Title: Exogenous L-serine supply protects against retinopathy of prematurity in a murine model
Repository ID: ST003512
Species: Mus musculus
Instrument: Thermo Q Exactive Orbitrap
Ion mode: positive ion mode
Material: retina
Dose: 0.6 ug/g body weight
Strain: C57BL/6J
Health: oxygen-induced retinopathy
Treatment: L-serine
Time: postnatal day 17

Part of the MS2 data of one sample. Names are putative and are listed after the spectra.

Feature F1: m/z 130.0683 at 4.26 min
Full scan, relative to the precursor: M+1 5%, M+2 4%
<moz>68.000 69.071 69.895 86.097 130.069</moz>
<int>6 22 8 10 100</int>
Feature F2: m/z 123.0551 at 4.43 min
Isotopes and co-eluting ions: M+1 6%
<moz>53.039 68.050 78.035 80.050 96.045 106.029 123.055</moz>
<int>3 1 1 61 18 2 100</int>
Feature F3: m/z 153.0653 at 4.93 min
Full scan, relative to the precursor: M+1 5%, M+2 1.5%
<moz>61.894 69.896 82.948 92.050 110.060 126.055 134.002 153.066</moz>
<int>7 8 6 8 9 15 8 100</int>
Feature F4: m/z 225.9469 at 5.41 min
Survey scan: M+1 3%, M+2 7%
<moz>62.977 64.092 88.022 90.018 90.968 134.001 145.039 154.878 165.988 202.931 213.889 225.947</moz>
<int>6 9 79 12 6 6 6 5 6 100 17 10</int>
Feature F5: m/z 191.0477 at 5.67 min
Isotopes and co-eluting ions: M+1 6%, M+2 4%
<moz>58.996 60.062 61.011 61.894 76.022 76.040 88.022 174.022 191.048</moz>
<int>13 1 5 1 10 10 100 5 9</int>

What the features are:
F1 (130.0683): The ion is C6H12NS+. Estimated probability 0.92.
Peak formulas, by exact mass: 69.071 = C5H9+ loss of CH3NS; 86.097 = C5H12N+ loss of CS; 130.069 = precursor
Ranked candidates for C6H11NS [M+H]+: Pentyl isothiocyanate, CCCCCN=C=S 0.11; something else 0.89
F2 (123.0551): Level 2: Nicotinamide | C6H6N2O | [M+H]+ | NC(=O)c1cccnc1 Regioisomers cannot be ruled out by MS2.
Peak formulas, by exact mass: 53.039 = C4H5+ loss of C2H2N2O; 68.050 = C4H6N+ loss of C2HNO; 78.035 = C5H4N+ loss of CH3NO; 80.050 = C5H6N+ loss of HNCO; 96.045 = C5H6NO+ loss of HCN; 106.029 = C6H4NO+ loss of NH3; 123.055 = precursor
F3 (153.0653): Likely formula C7H8N2O2 ([M+H]+, ion C7H9N2O2+). Estimated probability 0.92.
Peak formulas, by exact mass: 92.050 = C6H6N+ loss of CH3NO2; 110.060 = C6H8NO+ loss of HNCO; 126.055 = C6H8NO2+ loss of HCN; 153.066 = precursor
Ranked candidates for C7H8N2O2 [M+H]+: N1-Methyl-2-pyridone-5-carboxamide, Cn1cc(C(N)=O)ccc1=O 0.46; something else 0.54
F4 (225.9469): No confident match or formula.
F5 (191.0477): Likely formula C6H10N2O3S ([M+H]+, ion C6H11N2O3S+). Estimated probability 1.00.
Peak formulas, by exact mass: 58.996 = C2H3S+; 61.011 = C2H5S+; 76.022 = C2H6NS+; 76.040 = C2H6NO2+; 88.022 = C3H6NS+; 174.022 = C6H8NO3S+ loss of NH3; 191.048 = precursor
Ranked candidates for C6H10N2O3S [M+H]+: 2-[[(4R)-1,3-thiazolidine-4-carbonyl]amino]acetic acid, O=C(O)CNC(=O)C1CSCN1 (in silico) 0.19; something else 0.81
